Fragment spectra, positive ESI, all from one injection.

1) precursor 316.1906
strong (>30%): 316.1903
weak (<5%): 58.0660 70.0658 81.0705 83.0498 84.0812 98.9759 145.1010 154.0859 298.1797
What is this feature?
Ion formula C19H26NO3+; adduct and structure open. Collision energy 27.5.
Peak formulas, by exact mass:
  58.0660: C3H8N+
  70.0658: C4H8N+
  81.0705: C6H9+
  83.0498: C5H7O+
  84.0812: C5H10N+
  145.1010: C11H13+
  154.0859: C8H12NO2+
  298.1797: C19H24NO2+ (loss of H2O)
  316.1903: C19H26NO3+ (precursor)
Ranked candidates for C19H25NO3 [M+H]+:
  31% CN1CCC23C4=C5OC2(C)C(O)C=CC3C1CC4=CCC5(C)O
  5% CCC1(O)CC=C2CC3C4C=CC(O)C5OC1=C2C45CCN3C
  64% other

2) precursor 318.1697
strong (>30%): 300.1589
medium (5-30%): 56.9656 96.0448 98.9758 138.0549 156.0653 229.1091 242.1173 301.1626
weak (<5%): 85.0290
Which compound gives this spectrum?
Ion formula C18H24NO4+; adduct and structure open. Collision energy 27.5.
Peak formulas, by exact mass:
  85.0290: C4H5O2+
  96.0448: C5H6NO+
  138.0549: C7H8NO2+
  156.0653: C7H10NO3+
  229.1091: C14H15NO2+•
  242.1173: C15H16NO2+ (loss of C3H8O2)
  300.1589: C18H22NO3+ (loss of H2O)

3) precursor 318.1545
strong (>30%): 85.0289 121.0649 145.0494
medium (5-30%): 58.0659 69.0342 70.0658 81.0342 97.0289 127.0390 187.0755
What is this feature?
Ion formula C14H24NO7+; adduct and structure open. Class: Organooxygen compounds. Collision energy 27.5.
Peak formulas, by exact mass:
  69.0342: C4H5O+
  81.0342: C5H5O+
  85.0289: C4H5O2+
  97.0289: C5H5O2+
  121.0649: C8H9O+
  127.0390: C6H7O3+
  145.0494: C6H9O4+
  187.0755: C12H11O2+

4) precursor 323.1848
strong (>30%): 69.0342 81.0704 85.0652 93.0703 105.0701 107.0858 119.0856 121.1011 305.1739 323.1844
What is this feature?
Ion formula C18H27O5+; adduct and structure open. Collision energy 27.5.
Peak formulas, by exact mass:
  69.0342: C4H5O+
  81.0704: C6H9+
  85.0652: C5H9O+
  93.0703: C7H9+
  105.0701: C8H9+
  107.0858: C8H11+
  119.0856: C9H11+
  121.1011: C9H13+
  305.1739: C18H25O4+ (loss of H2O)
  323.1844: C18H27O5+ (precursor)

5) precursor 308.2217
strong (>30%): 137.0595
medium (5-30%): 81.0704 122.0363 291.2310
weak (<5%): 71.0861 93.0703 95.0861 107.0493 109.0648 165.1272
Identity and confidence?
Level 3: C18H29NO3 | [M+H]+ | Dihydrocapsaicin or isomer | COc1cc(CNC(=O)CCCCCCC(C)C)ccc1O Could also be n-vanillyldecanamide (CCCCCCCCCC(=O)NCc1ccc(O)c(OC)c1). (Phenols). Collision energy 27.5.
Peak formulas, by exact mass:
  71.0861: C5H11+
  81.0704: C6H9+
  107.0493: C7H7O+
  109.0648: C7H9O+
  137.0595: C8H9O2+

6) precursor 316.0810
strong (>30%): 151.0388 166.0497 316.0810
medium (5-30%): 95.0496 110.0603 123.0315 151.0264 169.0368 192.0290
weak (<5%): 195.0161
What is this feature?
Tentative composition C16H14NO6+. Collision energy 27.5.
Peak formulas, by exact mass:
  95.0496: C6H7O+
  110.0603: C6H8NO+
  151.0264: C7H5NO3+•
  151.0388: C8H7O3+
  166.0497: C8H8NO3+
  169.0368: C7H7NO4+•
  192.0290: C9H6NO4+
  316.0810: C16H14NO6+ (precursor)

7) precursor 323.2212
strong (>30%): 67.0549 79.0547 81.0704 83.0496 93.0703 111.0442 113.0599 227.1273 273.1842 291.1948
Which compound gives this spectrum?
Ion formula C19H31O4+; adduct and structure open. Collision energy 27.5.
Peak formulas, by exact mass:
  67.0549: C5H7+
  79.0547: C6H7+
  81.0704: C6H9+
  83.0496: C5H7O+
  93.0703: C7H9+
  111.0442: C6H7O2+
  113.0599: C6H9O2+
  227.1273: C12H19O4+ (loss of C7H12)
  273.1842: C18H25O2+ (loss of CH6O2)
  291.1948: C18H27O3+ (loss of CH4O)

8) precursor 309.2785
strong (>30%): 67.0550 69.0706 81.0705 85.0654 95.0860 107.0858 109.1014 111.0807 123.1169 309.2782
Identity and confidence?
Ion formula C20H37O2+; adduct and structure open. Collision energy 27.5.
Peak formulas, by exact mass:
  67.0550: C5H7+
  69.0706: C5H9+
  81.0705: C6H9+
  85.0654: C5H9O+
  95.0860: C7H11+
  107.0858: C8H11+
  109.1014: C8H13+
  111.0807: C7H11O+
  123.1169: C9H15+
  309.2782: C20H37O2+ (precursor)

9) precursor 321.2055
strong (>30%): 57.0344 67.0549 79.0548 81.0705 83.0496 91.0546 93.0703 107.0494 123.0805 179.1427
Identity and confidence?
Ion formula C19H29O4+; adduct and structure open. Collision energy 27.5.
Peak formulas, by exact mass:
  57.0344: C3H5O+
  67.0549: C5H7+
  79.0548: C6H7+
  81.0705: C6H9+
  83.0496: C5H7O+
  91.0546: C7H7+
  93.0703: C7H9+
  107.0494: C7H7O+
  123.0805: C8H11O+
  179.1427: C12H19O+

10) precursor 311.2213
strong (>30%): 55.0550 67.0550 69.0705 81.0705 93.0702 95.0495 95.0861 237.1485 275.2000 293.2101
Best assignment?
Ion formula C18H31O4+; adduct and structure open. Collision energy 27.5.
Peak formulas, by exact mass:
  55.0550: C4H7+
  67.0550: C5H7+
  69.0705: C5H9+
  81.0705: C6H9+
  93.0702: C7H9+
  95.0495: C6H7O+
  95.0861: C7H11+
  237.1485: C14H21O3+ (loss of C4H10O)
  275.2000: C18H27O2+ (loss of 2 H2O)
  293.2101: C18H29O3+ (loss of H2O)

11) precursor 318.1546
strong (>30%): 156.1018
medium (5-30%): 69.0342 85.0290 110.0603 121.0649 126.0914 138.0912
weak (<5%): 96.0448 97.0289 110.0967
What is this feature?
Likely formula C14H23NO7 ([M+H]+, ion C14H24NO7+). Collision energy 27.5.
Peak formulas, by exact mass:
  69.0342: C4H5O+
  85.0290: C4H5O2+
  110.0603: C6H8NO+
  121.0649: C8H9O+
  126.0914: C7H12NO+
  138.0912: C8H12NO+
  156.1018: C8H14NO2+

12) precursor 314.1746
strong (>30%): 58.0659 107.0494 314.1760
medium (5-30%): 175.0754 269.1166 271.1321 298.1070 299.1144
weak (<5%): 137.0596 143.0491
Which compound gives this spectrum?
Likely formula C19H24NO3 ([M]+, ion C19H24NO3+). Class: Isoquinolines and derivatives. Collision energy 27.5.
Peak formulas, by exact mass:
  58.0659: C3H8N+
  107.0494: C7H7O+
  137.0596: C8H9O2+
  143.0491: C10H7O+
  175.0754: C11H11O2+
  269.1166: C17H17O3+ (loss of C2H7N)
  271.1321: C17H19O3+ (loss of C2H5N)
  314.1760: C19H24NO3+ (precursor)
Ranked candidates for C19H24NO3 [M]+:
  8% Oblongine, COc1ccc2c(c1O)C(Cc1ccc(O)cc1)[N+](C)(C)CC2
  8% Lotusine, COc1cc2c(cc1O)CC[N+](C)(C)C2Cc1ccc(O)cc1
  84% other

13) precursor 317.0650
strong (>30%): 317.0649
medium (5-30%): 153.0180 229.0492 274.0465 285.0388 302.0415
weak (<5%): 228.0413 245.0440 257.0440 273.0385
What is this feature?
Ion formula C16H13O7+; adduct and structure open. Class: Flavonoids. Collision energy 27.5.
Peak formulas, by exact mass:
  153.0180: C7H5O4+
  228.0413: C13H8O4+•
  229.0492: C13H9O4+ (loss of C3H4O3)
  245.0440: C13H9O5+ (loss of C3H4O2)
  257.0440: C14H9O5+ (loss of C2H4O2)
  273.0385: C14H9O6+ (loss of C2H4O)
  274.0465: C14H10O6+•
  285.0388: C15H9O6+ (loss of CH4O)
  302.0415: C15H10O7+•
  317.0649: C16H13O7+ (precursor)

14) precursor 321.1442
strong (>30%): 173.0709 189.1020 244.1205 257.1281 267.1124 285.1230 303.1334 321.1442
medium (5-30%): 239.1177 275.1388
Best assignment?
Likely formula C16H20N2O5 ([M+H]+, ion C16H21N2O5+). Collision energy 27.5.
Peak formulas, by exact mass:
  173.0709: C10H9N2O+
  189.1020: C11H13N2O+
  239.1177: C15H15N2O+ (loss of CH6O4)
  244.1205: C14H16N2O2+•
  257.1281: C15H17N2O2+ (loss of CH2O2 + H2O)
  267.1124: C16H15N2O2+ (loss of 3 H2O)
  275.1388: C15H19N2O3+ (loss of CH2O2)
  285.1230: C16H17N2O3+ (loss of 2 H2O)
  303.1334: C16H19N2O4+ (loss of H2O)
  321.1442: C16H21N2O5+ (precursor)

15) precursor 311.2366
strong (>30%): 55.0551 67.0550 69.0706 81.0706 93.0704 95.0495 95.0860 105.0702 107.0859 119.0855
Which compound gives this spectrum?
Ion formula C22H31O+; adduct and structure open. Collision energy 27.5.
Peak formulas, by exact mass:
  55.0551: C4H7+
  67.0550: C5H7+
  69.0706: C5H9+
  81.0706: C6H9+
  93.0704: C7H9+
  95.0495: C6H7O+
  95.0860: C7H11+
  105.0702: C8H9+
  107.0859: C8H11+
  119.0855: C9H11+
Ranked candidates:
  7% Desogestrel, C#CC1(O)CCC2C3CCC4=CCCCC4C3C(=C)CC21CC as [M+H]+
  7% CC(C=CC=C(C)C1=CC2=C(C)CCCC2(C)CCC1)=CC=O as [M+H]+
  6% CC(C=CC=C(C)C1=CC2=C(CCC1)CCCC2(C)C)=CC=O as [M+H]+
  4% CC12Cc3cocc3CC1CCC1C2CCC2(C)C1CCC2(C)O as [M+H-H2O]+
  76% other

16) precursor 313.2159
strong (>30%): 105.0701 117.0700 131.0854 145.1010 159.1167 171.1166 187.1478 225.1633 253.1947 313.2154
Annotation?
Ion formula C21H29O2+; adduct and structure open. Collision energy 27.5.
Peak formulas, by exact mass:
  105.0701: C8H9+
  117.0700: C9H9+
  131.0854: C10H11+
  145.1010: C11H13+
  159.1167: C12H15+
  171.1166: C13H15+
  187.1478: C14H19+
  225.1633: C17H21+ (loss of C4H8O2)
  253.1947: C19H25+ (loss of C2H4O2)
  313.2154: C21H29O2+ (precursor)

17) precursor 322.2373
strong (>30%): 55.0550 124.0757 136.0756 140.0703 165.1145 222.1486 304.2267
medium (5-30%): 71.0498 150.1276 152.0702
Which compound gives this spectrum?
Likely formula C19H31NO3 ([M+H]+, ion C19H32NO3+). Collision energy 27.5.
Peak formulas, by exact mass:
  55.0550: C4H7+
  71.0498: C4H7O+
  124.0757: C7H10NO+
  136.0756: C8H10NO+
  140.0703: C7H10NO2+
  150.1276: C10H16N+
  152.0702: C8H10NO2+
  165.1145: C10H15NO+•
  222.1486: C13H20NO2+
  304.2267: C19H30NO2+ (loss of H2O)

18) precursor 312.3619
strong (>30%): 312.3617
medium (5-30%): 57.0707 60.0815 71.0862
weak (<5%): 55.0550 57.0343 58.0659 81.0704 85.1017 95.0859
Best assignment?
Ion formula C21H46N+; adduct and structure open. Collision energy 27.5.
Peak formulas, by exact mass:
  55.0550: C4H7+
  57.0707: C4H9+
  58.0659: C3H8N+
  60.0815: C3H10N+
  71.0862: C5H11+
  85.1017: C6H13+
  312.3617: C21H46N+ (precursor)

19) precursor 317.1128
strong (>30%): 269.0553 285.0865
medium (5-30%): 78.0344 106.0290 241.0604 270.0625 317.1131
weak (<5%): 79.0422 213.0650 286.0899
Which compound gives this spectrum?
Likely formula C16H16N2O5 ([M+H]+, ion C16H17N2O5+). Collision energy 27.5.
Peak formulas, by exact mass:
  78.0344: C5H4N+
  106.0290: C6H4NO+
  241.0604: C13H9N2O3+ (loss of C3H8O2)
  269.0553: C14H9N2O4+ (loss of C2H8O)
  285.0865: C15H13N2O4+ (loss of CH4O)
  317.1131: C16H17N2O5+ (precursor)
Ranked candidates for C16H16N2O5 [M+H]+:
  26% methyl 4,5-dimethoxy-2-(pyridine-3-carbonylamino)benzoate, COC(=O)c1cc(OC)c(OC)cc1NC(=O)c1cccnc1
  9% methyl 4,5-dimethoxy-2-(pyridine-2-carbonylamino)benzoate, COC(=O)c1cc(OC)c(OC)cc1NC(=O)c1ccccn1
  65% other

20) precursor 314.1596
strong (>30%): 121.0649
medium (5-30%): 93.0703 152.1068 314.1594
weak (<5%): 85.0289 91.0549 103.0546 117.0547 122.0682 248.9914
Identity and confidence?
Ion formula C15H24NO6+; adduct and structure open. Collision energy 27.5.
Peak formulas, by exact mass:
  93.0703: C7H9+
  103.0546: C8H7+
  121.0649: C8H9O+
  152.1068: C9H14NO+
  314.1594: C15H24NO6+ (precursor)

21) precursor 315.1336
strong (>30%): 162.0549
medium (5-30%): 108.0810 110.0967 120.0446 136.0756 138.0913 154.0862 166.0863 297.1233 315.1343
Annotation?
Likely formula C17H18N2O4 ([M+H]+, ion C17H19N2O4+). Collision energy 27.5.
Peak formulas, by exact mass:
  108.0810: C7H10N+
  110.0967: C7H12N+
  120.0446: C7H6NO+
  136.0756: C8H10NO+
  138.0913: C8H12NO+
  154.0862: C8H12NO2+
  162.0549: C9H8NO2+
  166.0863: C9H12NO2+
  297.1233: C17H17N2O3+ (loss of H2O)
  315.1343: C17H19N2O4+ (precursor)

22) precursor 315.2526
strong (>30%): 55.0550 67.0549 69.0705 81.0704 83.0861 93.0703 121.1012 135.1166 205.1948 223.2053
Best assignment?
Likely formula C18H34O4 ([M+H]+, ion C18H35O4+). Class: Glycerolipids. Collision energy 27.5.
Peak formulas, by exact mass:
  55.0550: C4H7+
  67.0549: C5H7+
  69.0705: C5H9+
  81.0704: C6H9+
  83.0861: C6H11+
  93.0703: C7H9+
  121.1012: C9H13+
  135.1166: C10H15+
  205.1948: C15H25+
  223.2053: C15H27O+ (loss of C3H8O3)

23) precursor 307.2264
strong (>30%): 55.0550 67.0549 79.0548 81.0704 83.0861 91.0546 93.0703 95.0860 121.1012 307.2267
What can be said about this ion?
Ion formula C19H31O3+; adduct and structure open. Collision energy 27.5.
Peak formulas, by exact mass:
  55.0550: C4H7+
  67.0549: C5H7+
  79.0548: C6H7+
  81.0704: C6H9+
  83.0861: C6H11+
  91.0546: C7H7+
  93.0703: C7H9+
  95.0860: C7H11+
  121.1012: C9H13+
  307.2267: C19H31O3+ (precursor)

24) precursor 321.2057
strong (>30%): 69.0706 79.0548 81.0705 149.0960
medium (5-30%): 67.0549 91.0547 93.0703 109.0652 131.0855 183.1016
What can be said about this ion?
Ion formula C19H29O4+; adduct and structure open. Collision energy 27.5.
Peak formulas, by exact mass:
  67.0549: C5H7+
  69.0706: C5H9+
  79.0548: C6H7+
  81.0705: C6H9+
  91.0547: C7H7+
  93.0703: C7H9+
  109.0652: C7H9O+
  131.0855: C10H11+
  149.0960: C10H13O+
  183.1016: C10H15O3+

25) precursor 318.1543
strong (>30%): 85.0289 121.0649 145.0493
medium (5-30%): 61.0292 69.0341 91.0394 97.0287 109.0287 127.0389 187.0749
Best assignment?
C14H20O7, seen as [M+NH4]+. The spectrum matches Salidroside, OCC1OC(OCCc2ccc(O)cc2)C(O)C(O)C1O (MSI level 2). The isomer 2-[4-(2-hydroxyethyl)phenoxy]-6-(hydroxymethyl)oxane-3,4,5-triol (OCCc1ccc(OC2OC(CO)C(O)C(O)C2O)cc1) fits about as well. Belongs to Organic oxygen compounds > Organooxygen compounds. Collision energy 27.5.
Peak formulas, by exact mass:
  61.0292: C2H5O2+
  69.0341: C4H5O+
  85.0289: C4H5O2+
  91.0394: C3H7O3+
  97.0287: C5H5O2+
  109.0287: C6H5O2+
  121.0649: C8H9O+
  127.0389: C6H7O3+
  145.0493: C6H9O4+
  187.0749: C12H11O2+

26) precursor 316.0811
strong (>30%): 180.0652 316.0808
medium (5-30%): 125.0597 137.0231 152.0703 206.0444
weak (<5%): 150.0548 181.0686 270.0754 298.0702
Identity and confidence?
Likely formula C16H13NO6 ([M+H]+, ion C16H14NO6+). Collision energy 27.5.
Peak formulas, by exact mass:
  125.0597: C7H9O2+
  137.0231: C7H5O3+
  152.0703: C8H10NO2+
  180.0652: C9H10NO3+
  206.0444: C10H8NO4+
  316.0808: C16H14NO6+ (precursor)

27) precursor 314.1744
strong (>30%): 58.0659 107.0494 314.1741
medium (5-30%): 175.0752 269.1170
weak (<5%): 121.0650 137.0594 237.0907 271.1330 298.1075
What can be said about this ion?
[M]+ of C19H24NO3: Lotusine, COc1cc2c(cc1O)CC[N+](C)(C)C2Cc1ccc(O)cc1, or an isomer much like it. Class: Isoquinolines and derivatives. Collision energy 27.5.
Peak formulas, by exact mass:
  58.0659: C3H8N+
  107.0494: C7H7O+
  121.0650: C8H9O+
  175.0752: C11H11O2+
  269.1170: C17H17O3+ (loss of C2H7N)
  271.1330: C17H19O3+ (loss of C2H5N)
  314.1741: C19H24NO3+ (precursor)
Ranked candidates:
  27% Lotusine, COc1cc2c(cc1O)CC[N+](C)(C)C2Cc1ccc(O)cc1 as [M]+
  12% Magnocurarine, COc1cc2c(cc1O)C(Cc1ccc([O-])cc1)[N+](C)(C)CC2 as [M]+
  8% Oblongine, COc1ccc2c(c1O)C(Cc1ccc(O)cc1)[N+](C)(C)CC2 as [M]+
  53% other

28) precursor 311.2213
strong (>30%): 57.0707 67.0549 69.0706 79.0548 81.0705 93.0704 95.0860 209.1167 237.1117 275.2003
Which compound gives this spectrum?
Ion formula C18H31O4+; adduct and structure open. Collision energy 27.5.
Peak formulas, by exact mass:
  57.0707: C4H9+
  67.0549: C5H7+
  69.0706: C5H9+
  79.0548: C6H7+
  81.0705: C6H9+
  93.0704: C7H9+
  95.0860: C7H11+
  209.1167: C12H17O3+
  275.2003: C18H27O2+ (loss of 2 H2O)

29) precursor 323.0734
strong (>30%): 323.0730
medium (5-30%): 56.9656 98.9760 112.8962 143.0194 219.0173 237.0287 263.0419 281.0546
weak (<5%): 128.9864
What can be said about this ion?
No confident match or formula. Collision energy 27.5.

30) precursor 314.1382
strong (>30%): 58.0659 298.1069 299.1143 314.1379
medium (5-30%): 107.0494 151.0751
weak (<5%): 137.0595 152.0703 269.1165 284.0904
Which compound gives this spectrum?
Ion formula C18H20NO4+; adduct and structure open. Collision energy 27.5.
Peak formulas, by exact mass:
  58.0659: C3H8N+
  107.0494: C7H7O+
  137.0595: C8H9O2+
  151.0751: C9H11O2+
  152.0703: C8H10NO2+
  269.1165: C17H17O3+ (loss of CH3NO)
  298.1069: C17H16NO4+ (loss of CH4)
  299.1143: C17H17NO4+•
  314.1379: C18H20NO4+ (precursor)

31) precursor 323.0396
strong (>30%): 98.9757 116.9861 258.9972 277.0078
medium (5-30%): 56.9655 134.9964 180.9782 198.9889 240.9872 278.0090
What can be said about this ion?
No confident match or formula. Collision energy 27.5.

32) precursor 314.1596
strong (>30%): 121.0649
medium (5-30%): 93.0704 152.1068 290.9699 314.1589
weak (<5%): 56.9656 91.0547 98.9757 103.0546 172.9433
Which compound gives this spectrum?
Ion formula C15H24NO6+; adduct and structure open. Collision energy 27.5.
Peak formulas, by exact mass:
  91.0547: C7H7+
  93.0704: C7H9+
  103.0546: C8H7+
  121.0649: C8H9O+
  152.1068: C9H14NO+
  314.1589: C15H24NO6+ (precursor)

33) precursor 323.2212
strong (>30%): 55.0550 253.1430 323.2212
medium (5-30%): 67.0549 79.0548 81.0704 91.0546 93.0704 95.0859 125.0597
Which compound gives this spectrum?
Ion formula C19H31O4+; adduct and structure open. Collision energy 27.5.
Peak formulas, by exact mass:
  55.0550: C4H7+
  67.0549: C5H7+
  79.0548: C6H7+
  81.0704: C6H9+
  91.0546: C7H7+
  93.0704: C7H9+
  95.0859: C7H11+
  125.0597: C7H9O2+
  253.1430: C14H21O4+ (loss of C5H10)
  323.2212: C19H31O4+ (precursor)

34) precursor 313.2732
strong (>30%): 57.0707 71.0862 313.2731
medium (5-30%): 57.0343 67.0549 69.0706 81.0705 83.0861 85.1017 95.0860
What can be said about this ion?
Ion formula C19H37O3+; adduct and structure open. Class: Glycerolipids. Collision energy 27.5.
Peak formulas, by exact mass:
  57.0343: C3H5O+
  57.0707: C4H9+
  67.0549: C5H7+
  69.0706: C5H9+
  71.0862: C5H11+
  81.0705: C6H9+
  83.0861: C6H11+
  85.1017: C6H13+
  95.0860: C7H11+
  313.2731: C19H37O3+ (precursor)

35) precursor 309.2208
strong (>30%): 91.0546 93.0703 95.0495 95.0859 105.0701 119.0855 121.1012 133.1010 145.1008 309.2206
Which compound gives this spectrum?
Ion formula C22H29O+; adduct and structure open. Collision energy 27.5.
Peak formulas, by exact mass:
  91.0546: C7H7+
  93.0703: C7H9+
  95.0495: C6H7O+
  95.0859: C7H11+
  105.0701: C8H9+
  119.0855: C9H11+
  121.1012: C9H13+
  133.1010: C10H13+
  145.1008: C11H13+
  309.2206: C22H29O+ (precursor)

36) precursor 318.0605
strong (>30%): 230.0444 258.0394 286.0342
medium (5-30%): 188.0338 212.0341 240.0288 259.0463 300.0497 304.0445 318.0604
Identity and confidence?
Likely formula C15H11NO7 ([M+H]+, ion C15H12NO7+). Collision energy 27.5.
Peak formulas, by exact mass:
  188.0338: C10H6NO3+
  230.0444: C12H8NO4+ (loss of C3H4O3)
  258.0394: C13H8NO5+ (loss of C2H4O2)
  286.0342: C14H8NO6+ (loss of CH4O)
  300.0497: C15H10NO6+ (loss of H2O)
  304.0445: C14H10NO7+ (loss of CH2)
  318.0604: C15H12NO7+ (precursor)

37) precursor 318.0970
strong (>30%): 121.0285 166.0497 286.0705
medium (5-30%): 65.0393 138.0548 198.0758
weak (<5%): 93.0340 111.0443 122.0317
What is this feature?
Likely formula C16H15NO6 ([M+H]+, ion C16H16NO6+). Class: Benzene and substituted derivatives. Collision energy 27.5.
Peak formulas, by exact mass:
  65.0393: C5H5+
  111.0443: C6H7O2+
  121.0285: C7H5O2+
  138.0548: C7H8NO2+
  166.0497: C8H8NO3+
  198.0758: C9H12NO4+
  286.0705: C15H12NO5+ (loss of CH4O)

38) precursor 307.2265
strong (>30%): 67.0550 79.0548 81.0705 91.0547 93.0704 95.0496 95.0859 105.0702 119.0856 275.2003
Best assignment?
Ion formula C19H31O3+; adduct and structure open. Collision energy 27.5.
Peak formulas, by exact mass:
  67.0550: C5H7+
  79.0548: C6H7+
  81.0705: C6H9+
  91.0547: C7H7+
  93.0704: C7H9+
  95.0496: C6H7O+
  95.0859: C7H11+
  105.0702: C8H9+
  119.0856: C9H11+
  275.2003: C18H27O2+ (loss of CH4O)
Ranked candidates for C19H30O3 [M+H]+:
  10% CCC=CCC1C(=O)C=CC1CCCCCCCC(=O)OC
  90% other

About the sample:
Organism listed for the study: Aconitum carmichaelii
Instrument: Q Exactive
Data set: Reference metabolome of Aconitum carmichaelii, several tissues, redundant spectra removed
